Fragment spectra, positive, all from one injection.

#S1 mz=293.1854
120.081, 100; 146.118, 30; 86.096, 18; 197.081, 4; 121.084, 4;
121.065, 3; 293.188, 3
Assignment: Likely formula C16H24N2O3 ([M+H]+, ion C16H25N2O3+). Class: Carboxylic acids and derivatives. Retention 200 s.
Assigned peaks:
86.096: C5H12N+
120.081: C8H10N+
146.118: C7H16NO2+
293.188: precursor
Chance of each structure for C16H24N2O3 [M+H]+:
COC(=O)C(CC(C)C)NC(=O)C(N)Cc1ccccc1: 0.46
COC(=O)C(Cc1ccccc1)NC(=O)C(N)CC(C)C: 0.07
CCC(C)C(NC(=O)C(N)Cc1ccccc1)C(=O)OC (in silico): 0.03
other: 0.44

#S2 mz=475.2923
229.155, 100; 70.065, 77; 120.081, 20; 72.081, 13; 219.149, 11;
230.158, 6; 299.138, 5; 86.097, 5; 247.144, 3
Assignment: Likely formula C25H38N4O5 ([M+H]+, ion C25H39N4O5+). Class: Polypeptides. Retention 201 s.
Assigned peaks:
70.065: C4H8N+
72.081: C4H10N+
86.097: C5H12N+
120.081: C8H10N+
219.149: C13H19N2O+
229.155: C11H21N2O3+
299.138: C17H19N2O3+
Chance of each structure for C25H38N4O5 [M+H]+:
CCC(C)C(NC(=O)C1CCCN1C(=O)C(Cc1ccccc1)NC(=O)C(N)C(C)C)C(=O)O (in silico): 0.08
CC(C)CC(NC(=O)C1CCCN1C(=O)C(Cc1ccccc1)NC(=O)C(N)C(C)C)C(=O)O (in silico): 0.07
other: 0.85

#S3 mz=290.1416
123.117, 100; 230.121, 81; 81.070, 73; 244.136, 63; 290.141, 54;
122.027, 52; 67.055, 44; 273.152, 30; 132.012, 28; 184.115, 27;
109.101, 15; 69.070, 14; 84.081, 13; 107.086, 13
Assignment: Likely formula C13H23NO4S ([M+H]+, ion C13H24NO4S+). Class: Carboxylic acids and derivatives. Retention 202 s.
Assigned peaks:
67.055: C5H7+
69.070: C5H9+
81.070: C6H9+
84.081: C5H10N+
107.086: C8H11+
109.101: C8H13+
122.027: C3H8NO2S+
123.117: C9H15+
132.012: C4H6NO2S+
184.115: C10H18NS+
230.121: C11H20NO2S+
244.136: C12H22NO2S+
290.141: precursor

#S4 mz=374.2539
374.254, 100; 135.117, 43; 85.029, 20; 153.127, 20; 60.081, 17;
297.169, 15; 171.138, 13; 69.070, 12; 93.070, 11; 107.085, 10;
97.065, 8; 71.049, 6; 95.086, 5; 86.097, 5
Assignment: acylcarnitine; CAR 12:1;O2; C19H35NO6; [M+H]+. Retention 204 s.
Assigned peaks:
60.081: C3H10N+
69.070: C5H9+
71.049: C4H7O+
85.029: C4H5O2+
86.097: C5H12N+
93.070: C7H9+
95.086: C7H11+
97.065: C6H9O+
107.085: C8H11+
135.117: C10H15+
153.127: C10H17O+
171.138: C10H19O2+
297.169: C16H25O5+
374.254: precursor

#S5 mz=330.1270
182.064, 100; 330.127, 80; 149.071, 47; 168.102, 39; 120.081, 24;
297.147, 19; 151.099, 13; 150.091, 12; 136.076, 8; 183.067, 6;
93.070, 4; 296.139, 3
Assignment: Putatively Ufiprazole (C17H19N3O2S, [M+H]+): COc1ccc2[nH]c(SCc3ncc(C)c(OC)c3C)nc2c1. Belongs to Organoheterocyclic compounds / Benzimidazoles. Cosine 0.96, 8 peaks. Retention 204 s.
Assigned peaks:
120.081: C8H10N+
136.076: C8H10NO+ from *c1ncc(C)c(OC)c1C
149.071: C8H9N2O+ from *c1nc2cc(OC)ccc2[nH]1
150.091: C9H12NO+ from *Cc1ncc(C)c(OC)c1C
151.099: C9H13NO+•
168.102: C9H14NO2+
182.064: C9H12NOS+ from *SCc1ncc(C)c(OC)c1C
297.147: C17H19N3O2+•
330.127: precursor

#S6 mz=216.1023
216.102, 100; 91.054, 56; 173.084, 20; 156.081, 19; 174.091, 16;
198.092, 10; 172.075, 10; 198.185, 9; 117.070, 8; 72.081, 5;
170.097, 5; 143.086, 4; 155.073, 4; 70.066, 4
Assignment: Ion formula C13H14NO2+; adduct and structure open. Retention 205 s.
Assigned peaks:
70.066: C4H8N+
91.054: C7H7+
117.070: C9H9+
143.086: C11H11+
156.081: C11H10N+
170.097: C12H12N+
172.075: C11H10NO+
173.084: C11H11NO+•
174.091: C11H12NO+
198.092: C13H12NO+
216.102: precursor

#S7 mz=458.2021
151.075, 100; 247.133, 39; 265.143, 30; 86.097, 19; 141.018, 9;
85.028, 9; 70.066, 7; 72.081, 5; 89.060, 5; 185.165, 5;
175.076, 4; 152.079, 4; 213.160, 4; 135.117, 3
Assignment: Likely formula C21H28O10 ([M+NH4]+, ion C21H32NO10+). Class: Organooxygen compounds. Retention 207 s.
Assigned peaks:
85.028: C4H5O2+
89.060: C4H9O2+
141.018: C6H5O4+
151.075: C9H11O2+
175.076: C11H11O2+
247.133: C15H19O3+
265.143: C15H21O4+
Chance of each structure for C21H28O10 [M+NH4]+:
gamma-CEHC glucuronide, Cc1c(OC2OC(C(=O)O)C(O)C(O)C2O)cc2c(c1C)OC(C)(CCC(=O)O)CC2: 0.21
other: 0.79

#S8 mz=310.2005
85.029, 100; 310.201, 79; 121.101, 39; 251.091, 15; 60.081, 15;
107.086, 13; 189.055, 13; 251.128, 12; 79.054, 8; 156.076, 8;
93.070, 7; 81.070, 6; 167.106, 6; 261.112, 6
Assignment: [M+H]+ of CAR 10:3, C17H27NO4 (rule-based lipid annotation). Retention 209 s.
Assigned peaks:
60.081: C3H10N+
79.054: C6H7+
81.070: C6H9+
85.029: C4H5O2+
93.070: C7H9+
107.086: C8H11+
121.101: C9H13+
167.106: C10H15O2+
251.128: C14H19O4+
310.201: precursor

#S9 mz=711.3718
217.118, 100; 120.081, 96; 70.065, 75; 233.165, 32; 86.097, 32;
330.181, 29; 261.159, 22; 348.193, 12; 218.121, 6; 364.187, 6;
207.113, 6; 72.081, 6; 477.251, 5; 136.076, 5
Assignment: Likely formula C36H50N6O9 ([M+H]+, ion C36H51N6O9+). Class: Polypeptides. Retention 211 s.
Assigned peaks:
70.065: C4H8N+
72.081: C4H10N+
86.097: C5H12N+
120.081: C8H10N+
136.076: C8H10NO+
207.113: C11H15N2O2+
217.118: C9H17N2O4+
233.165: C14H21N2O+
261.159: C15H21N2O2+
330.181: C18H24N3O3+
348.193: C18H26N3O4+
364.187: C18H26N3O5+
477.251: C27H33N4O4+

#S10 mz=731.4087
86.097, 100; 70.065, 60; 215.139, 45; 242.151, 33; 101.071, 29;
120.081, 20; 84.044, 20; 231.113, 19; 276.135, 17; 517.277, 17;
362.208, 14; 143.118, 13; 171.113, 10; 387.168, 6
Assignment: Likely formula C35H54N8O9 ([M+H]+, ion C35H55N8O9+). Class: Polypeptides. Retention 211 s.
Assigned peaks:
70.065: C4H8N+
84.044: C4H6NO+
86.097: C5H12N+
101.071: C4H9N2O+
120.081: C8H10N+
143.118: C7H15N2O+
171.113: C8H15N2O2+
215.139: C10H19N2O3+
231.113: C13H15N2O2+
242.151: C11H20N3O3+
517.277: C25H37N6O6+

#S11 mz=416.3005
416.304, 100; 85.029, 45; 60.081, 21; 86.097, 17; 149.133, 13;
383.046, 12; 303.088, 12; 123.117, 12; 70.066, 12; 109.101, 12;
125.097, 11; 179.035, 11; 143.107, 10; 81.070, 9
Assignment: CAR 15:1;O2, C22H41NO6, [M+H]+; acylcarnitine by its class-specific fragments. Retention 213 s.
Assigned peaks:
60.081: C3H10N+
70.066: C4H8N+
81.070: C6H9+
85.029: C4H5O2+
86.097: C5H12N+
109.101: C8H13+
123.117: C9H15+
125.097: C8H13O+
143.107: C8H15O2+
149.133: C11H17+
179.035: C9H7O4+
416.304: precursor

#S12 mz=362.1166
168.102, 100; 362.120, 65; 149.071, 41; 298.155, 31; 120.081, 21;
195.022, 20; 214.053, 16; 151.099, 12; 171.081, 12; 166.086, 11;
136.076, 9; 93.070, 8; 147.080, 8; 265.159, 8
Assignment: Not annotated. Retention 214 s.

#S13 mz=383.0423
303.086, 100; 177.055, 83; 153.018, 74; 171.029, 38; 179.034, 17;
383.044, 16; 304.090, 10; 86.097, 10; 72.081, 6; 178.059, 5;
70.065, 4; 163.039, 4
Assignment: Likely formula C16H14O9S ([M+H]+, ion C16H15O9S+). Retention 214 s.
Assigned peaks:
153.018: C7H5O4+
163.039: C9H7O3+
171.029: C7H7O5+
177.055: C10H9O3+
179.034: C9H7O4+
303.086: C16H15O6+
383.044: precursor
Chance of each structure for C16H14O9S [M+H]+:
hesperetin 3'-O-sulfate, COc1ccc(C2CC(=O)c3c(O)cc(O)cc3O2)cc1OS(=O)(=O)O: 0.08
Hesperetin 5-sulfate, COc1ccc(C2CC(=O)c3c(cc(O)cc3OS(=O)(=O)O)O2)cc1O: 0.03
COc1ccc(C=CC(=O)c2c(O)cc(O)cc2O)cc1OS(=O)(=O)O: 0.03
other: 0.86

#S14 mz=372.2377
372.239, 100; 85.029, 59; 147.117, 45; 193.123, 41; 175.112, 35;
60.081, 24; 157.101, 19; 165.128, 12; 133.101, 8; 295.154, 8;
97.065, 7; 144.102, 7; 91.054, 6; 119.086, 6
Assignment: Level 3: CAR 12:2;O2 | C19H33NO6 | [M+H]+. The places of the oxygens and of any double bond are not determined. Retention 215 s.
Assigned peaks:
60.081: C3H10N+
85.029: C4H5O2+
91.054: C7H7+
97.065: C6H9O+
119.086: C9H11+
133.101: C10H13+
144.102: C7H14NO2+
147.117: C11H15+
157.101: C12H13+
165.128: C11H17O+
175.112: C12H15O+
193.123: C12H17O2+
295.154: C16H23O5+
372.239: precursor

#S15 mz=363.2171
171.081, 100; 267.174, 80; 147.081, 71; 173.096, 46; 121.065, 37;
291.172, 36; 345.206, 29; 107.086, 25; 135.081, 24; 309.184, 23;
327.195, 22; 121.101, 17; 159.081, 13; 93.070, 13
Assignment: Likely formula C21H30O5 ([M+H]+, ion C21H31O5+). Class: Steroids and steroid derivatives. Retention 216 s.
Assigned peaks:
93.070: C7H9+
107.086: C8H11+
121.065: C8H9O+
121.101: C9H13+
135.081: C9H11O+
147.081: C10H11O+
159.081: C11H11O+
171.081: C12H11O+
173.096: C12H13O+
267.174: C19H23O+
327.195: C21H27O3+
345.206: C21H29O4+
Chance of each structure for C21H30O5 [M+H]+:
20beta-Dihydroprednisolone, CC12C=CC(=O)C=C1CCC1C2C(O)CC2(C)C1CCC2(O)C(O)CO: 0.19
CC12CCC3=CC(=O)C=CC3C1C(O)CC1(C)C2CCC1(O)C(O)CO: 0.05
other: 0.76

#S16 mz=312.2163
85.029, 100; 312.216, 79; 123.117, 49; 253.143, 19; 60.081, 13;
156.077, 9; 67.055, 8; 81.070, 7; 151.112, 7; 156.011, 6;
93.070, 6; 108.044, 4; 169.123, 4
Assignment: [M+H]+ of CAR 10:2, C17H29NO4 (rule-based lipid annotation). Retention 217 s.
Assigned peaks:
60.081: C3H10N+
67.055: C5H7+
81.070: C6H9+
85.029: C4H5O2+
93.070: C7H9+
123.117: C9H15+
151.112: C10H15O+
253.143: C14H21O4+
312.216: precursor

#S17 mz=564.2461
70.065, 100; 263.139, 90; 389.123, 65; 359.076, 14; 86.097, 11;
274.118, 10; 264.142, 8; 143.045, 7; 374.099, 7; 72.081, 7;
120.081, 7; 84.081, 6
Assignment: Likely formula C29H33N5O7 ([M+H]+, ion C29H34N5O7+). Retention 218 s.
Assigned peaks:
70.065: C4H8N+
72.081: C4H10N+
84.081: C5H10N+
86.097: C5H12N+
120.081: C8H10N+
143.045: C5H7N2O3+
263.139: C14H19N2O3+
274.118: C14H16N3O3+
359.076: C19H11N4O4+
374.099: C17H16N3O7+
389.123: C21H17N4O4+
Chance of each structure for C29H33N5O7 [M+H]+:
NC(CC(=O)O)C(=O)NC(Cc1c[nH]c2ccccc12)C(=O)N1CCCC1C(=O)NC(Cc1ccccc1)C(=O)O (in silico): 0.14
NC(Cc1c[nH]c2ccccc12)C(=O)NC(CC(=O)O)C(=O)N1CCCC1C(=O)NC(Cc1ccccc1)C(=O)O: 0.06
O=CNC(CO)C(=O)NC(Cc1c[nH]c2ccccc12)C(=O)N1CCCC1C(=O)NC(Cc1ccccc1)C(=O)O (in silico): 0.03
other: 0.77

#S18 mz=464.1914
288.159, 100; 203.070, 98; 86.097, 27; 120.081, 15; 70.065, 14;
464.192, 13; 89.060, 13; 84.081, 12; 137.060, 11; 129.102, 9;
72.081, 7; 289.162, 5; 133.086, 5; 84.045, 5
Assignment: Likely formula C23H29NO9 ([M+H]+, ion C23H30NO9+). Class: Organooxygen compounds. Retention 219 s.
Assigned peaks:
70.065: C4H8N+
72.081: C4H10N+
84.045: C4H6NO+
84.081: C5H10N+
86.097: C5H12N+
89.060: C4H9O2+
120.081: C8H10N+
133.086: C6H13O3+
137.060: C8H9O2+
203.070: C12H11O3+
288.159: C17H22NO3+
464.192: precursor
Chance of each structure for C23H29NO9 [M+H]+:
COc1cc(C=CC=CC(=O)N2CCCCC2)ccc1OC1OC(C(=O)O)C(O)C(O)C1O (in silico): 0.21
COc1ccc(C=CC=CC(=O)N2CCCCC2)cc1OC1OC(C(=O)O)C(O)C(O)C1O (in silico): 0.03
other: 0.76

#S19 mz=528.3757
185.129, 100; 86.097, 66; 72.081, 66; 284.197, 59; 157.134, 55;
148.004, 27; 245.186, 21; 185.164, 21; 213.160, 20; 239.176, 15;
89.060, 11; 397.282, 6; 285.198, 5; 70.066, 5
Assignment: Likely formula C26H49N5O6 ([M+H]+, ion C26H50N5O6+). Class: Carboxylic acids and derivatives. Retention 219 s.
Assigned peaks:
70.066: C4H8N+
72.081: C4H10N+
86.097: C5H12N+
157.134: C8H17N2O+
185.129: C9H17N2O2+
185.164: C10H21N2O+
213.160: C11H21N2O2+
239.176: C13H23N2O2+
245.186: C12H25N2O3+
284.197: C14H26N3O3+
397.282: C20H37N4O4+

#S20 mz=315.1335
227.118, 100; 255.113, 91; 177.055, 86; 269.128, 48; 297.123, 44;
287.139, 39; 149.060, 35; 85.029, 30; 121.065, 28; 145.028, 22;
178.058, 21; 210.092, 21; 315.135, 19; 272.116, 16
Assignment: Likely formula C17H18N2O4 ([M+H]+, ion C17H19N2O4+). Retention 220 s.
Assigned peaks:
85.029: C4H5O2+
121.065: C8H9O+
145.028: C9H5O2+
149.060: C9H9O2+
177.055: C10H9O3+
210.092: C14H12NO+
227.118: C14H15N2O+
255.113: C15H15N2O2+
269.128: C16H17N2O2+
272.116: C15H16N2O3+•
287.139: C16H19N2O3+
297.123: C17H17N2O3+
315.135: precursor
Chance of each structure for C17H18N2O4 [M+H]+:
C=CC1=C(C)C(=O)NC1=Cc1[nH]c(C=O)c(CCC(=O)O)c1C: 0.25
C=CC1=C(C)C(=Cc2[nH]c(C=O)c(CCC(=O)O)c2C)NC1=O: 0.16
other: 0.59

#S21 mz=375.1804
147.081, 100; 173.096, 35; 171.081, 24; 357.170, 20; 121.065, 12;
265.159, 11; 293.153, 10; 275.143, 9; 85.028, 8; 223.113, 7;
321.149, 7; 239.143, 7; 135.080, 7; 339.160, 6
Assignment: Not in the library, but it fragments like prednisolone (CC12C=CC(=O)C=C1CCC1C2C(O)CC2(C)C1CCC2(O)C(=O)CO) offset by +13.9793 = +O -H2. 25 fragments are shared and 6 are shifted. Likely C21H26O6, observed as [M+H]+. Probably CH2 oxidized to a carbonyl; the site is not known. The scaffold is a hypothesis. Retention 221 s.
Assigned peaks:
121.065: C8H9O+
135.080: C9H11O+
147.081: C10H11O+
171.081: C12H11O+
173.096: C12H13O+
223.113: C16H15O+
239.143: C17H19O+
265.159: C19H21O+
293.153: C20H21O2+
321.149: C21H21O3+
339.160: C21H23O4+
357.170: C21H25O5+

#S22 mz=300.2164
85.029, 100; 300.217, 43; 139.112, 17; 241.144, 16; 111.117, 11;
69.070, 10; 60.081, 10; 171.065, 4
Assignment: acylcarnitine; CAR 9:1; C16H29NO4; [M+H]+. Retention 221 s.
Assigned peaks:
60.081: C3H10N+
69.070: C5H9+
85.029: C4H5O2+
111.117: C8H15+
139.112: C9H15O+
241.144: C13H21O4+
300.217: precursor

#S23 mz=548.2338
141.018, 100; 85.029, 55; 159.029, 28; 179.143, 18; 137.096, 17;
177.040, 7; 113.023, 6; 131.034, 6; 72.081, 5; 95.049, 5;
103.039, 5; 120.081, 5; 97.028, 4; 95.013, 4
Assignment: Ion formula C24H38NO13+; adduct and structure open. Class: Organooxygen compounds. Retention 222 s.
Assigned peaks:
85.029: C4H5O2+
95.013: C5H3O2+
95.049: C6H7O+
97.028: C5H5O2+
103.039: C4H7O3+
113.023: C5H5O3+
131.034: C5H7O4+
137.096: C9H13O+
141.018: C6H5O4+
159.029: C6H7O5+
177.040: C6H9O6+
179.143: C12H19O+

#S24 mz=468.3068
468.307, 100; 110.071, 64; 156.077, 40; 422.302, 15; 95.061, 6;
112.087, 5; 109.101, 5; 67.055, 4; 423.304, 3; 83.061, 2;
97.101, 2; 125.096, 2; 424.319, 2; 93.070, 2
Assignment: Level 3: related to *NC(Cc1cnc[nH]1)C(=O)O with * = one 13:1 alkyl chain, with +C5H8O4 (+132.0423 Da). 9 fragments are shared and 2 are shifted. Likely C24H41N3O6, observed as [M+H]+. The formula is firmer than the structure. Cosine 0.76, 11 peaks. Retention 224 s.
Assigned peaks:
83.061: C4H7N2+
95.061: C5H7N2+
97.101: C7H13+
110.071: C5H8N3+
112.087: C5H10N3+
156.077: C6H10N3O2+
422.302: C23H40N3O4+
468.307: precursor

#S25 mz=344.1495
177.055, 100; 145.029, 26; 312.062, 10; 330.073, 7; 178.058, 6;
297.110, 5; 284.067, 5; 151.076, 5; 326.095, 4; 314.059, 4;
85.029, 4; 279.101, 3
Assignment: Ion formula C19H22NO5+; adduct and structure open. Class: Cinnamic acids and derivatives. Retention 226 s.
Assigned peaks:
85.029: C4H5O2+
145.029: C9H5O2+
151.076: C9H11O2+
177.055: C10H9O3+

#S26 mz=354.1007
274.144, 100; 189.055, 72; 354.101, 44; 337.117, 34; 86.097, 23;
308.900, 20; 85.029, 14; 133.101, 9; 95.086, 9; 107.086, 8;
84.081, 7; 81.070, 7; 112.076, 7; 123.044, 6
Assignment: Likely formula C16H19NO6S ([M+H]+, ion C16H20NO6S+). Retention 229 s.
Assigned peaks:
81.070: C6H9+
84.081: C5H10N+
85.029: C4H5O2+
86.097: C5H12N+
95.086: C7H11+
107.086: C8H11+
112.076: C6H10NO+
123.044: C7H7O2+
133.101: C10H13+
189.055: C11H9O3+
274.144: C16H20NO3+
354.101: precursor
Chance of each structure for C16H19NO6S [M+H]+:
O=C(C=CC=Cc1ccc(OS(=O)(=O)O)c(O)c1)N1CCCCC1 (in silico): 0.06
O=C(C=CC=Cc1ccc(O)c(OS(=O)(=O)O)c1)N1CCCCC1 (in silico): 0.05
other: 0.89

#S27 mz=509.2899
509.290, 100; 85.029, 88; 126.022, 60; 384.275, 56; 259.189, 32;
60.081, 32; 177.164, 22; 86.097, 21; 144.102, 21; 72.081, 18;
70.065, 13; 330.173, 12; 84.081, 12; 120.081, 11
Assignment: Likely formula C23H44N2O8S ([M+H]+, ion C23H45N2O8S+). Class: Fatty Acyls. Retention 230 s.
Assigned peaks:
60.081: C3H10N+
70.065: C4H8N+
72.081: C4H10N+
84.081: C5H10N+
85.029: C4H5O2+
86.097: C5H12N+
120.081: C8H10N+
126.022: C2H8NO3S+
144.102: C7H14NO2+
177.164: C13H21+
330.173: C16H28NO4S+
384.275: C21H38NO5+
509.290: precursor
Chance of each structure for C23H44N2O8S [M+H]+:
C[N+](C)(C)CC(CC(=O)[O-])OC(=O)CCCCCCCCCCCCC(=O)NCCS(=O)(=O)O (in silico): 0.22
other: 0.78

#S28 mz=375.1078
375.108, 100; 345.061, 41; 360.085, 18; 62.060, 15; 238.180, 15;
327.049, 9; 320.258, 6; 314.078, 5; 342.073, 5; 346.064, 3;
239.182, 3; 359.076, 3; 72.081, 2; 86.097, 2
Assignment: Likely formula C19H18O8 ([M+H]+, ion C19H19O8+). Class: Flavonoids. Retention 232 s.
Assigned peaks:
314.078: C17H14O6+•
327.049: C17H11O7+
342.073: C18H14O7+•
345.061: C17H13O8+
359.076: C18H15O8+
360.085: C18H16O8+•
375.108: precursor
Chance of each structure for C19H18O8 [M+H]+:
skullcapflavone II, COc1cccc(O)c1-c1cc(=O)c2c(O)c(OC)c(OC)c(OC)c2o1: 0.07
4',5-Dihydroxy-3',5',7,8-tetramethoxyflavone, COc1cc(-c2cc(=O)c3c(O)cc(OC)c(OC)c3o2)cc(OC)c1O: 0.04
COc1ccc(O)cc1-c1cc(=O)c2c(O)c(OC)c(OC)c(OC)c2o1: 0.04
other: 0.85

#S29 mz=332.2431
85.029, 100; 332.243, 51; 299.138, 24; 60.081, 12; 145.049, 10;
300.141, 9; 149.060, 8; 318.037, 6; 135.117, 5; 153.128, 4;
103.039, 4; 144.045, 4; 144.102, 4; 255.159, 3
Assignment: CAR 10:0;O, C17H33NO5, [M+H]+; acylcarnitine by its class-specific fragments. Only the carbons, unsaturation and extra oxygens of the chain are known. Retention 232 s.
Assigned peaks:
60.081: C3H10N+
85.029: C4H5O2+
103.039: C4H7O3+
135.117: C10H15+
145.049: C6H9O4+
149.060: C9H9O2+
153.128: C10H17O+
332.243: precursor

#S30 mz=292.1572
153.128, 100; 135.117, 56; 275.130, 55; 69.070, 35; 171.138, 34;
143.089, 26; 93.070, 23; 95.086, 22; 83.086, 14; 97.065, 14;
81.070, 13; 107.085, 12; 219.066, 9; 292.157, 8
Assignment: Ion formula C13H26NO4S+; adduct and structure open. Class: Carboxylic acids and derivatives. Retention 233 s.
Assigned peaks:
69.070: C5H9+
81.070: C6H9+
83.086: C6H11+
93.070: C7H9+
95.086: C7H11+
97.065: C6H9O+
107.085: C8H11+
135.117: C10H15+
143.089: C8H15S+
153.128: C10H17O+
171.138: C10H19O2+
292.157: precursor

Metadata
Source: Homo sapiens
Mass spectrometer: Q Exactive
Preparation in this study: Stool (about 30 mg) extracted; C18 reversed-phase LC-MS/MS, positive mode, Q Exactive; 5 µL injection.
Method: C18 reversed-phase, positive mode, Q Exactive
Clinical group: inflammatory bowel disease
Material: feces
Dataset: SEED - Hyperbaric
Keywords: stool
MassIVE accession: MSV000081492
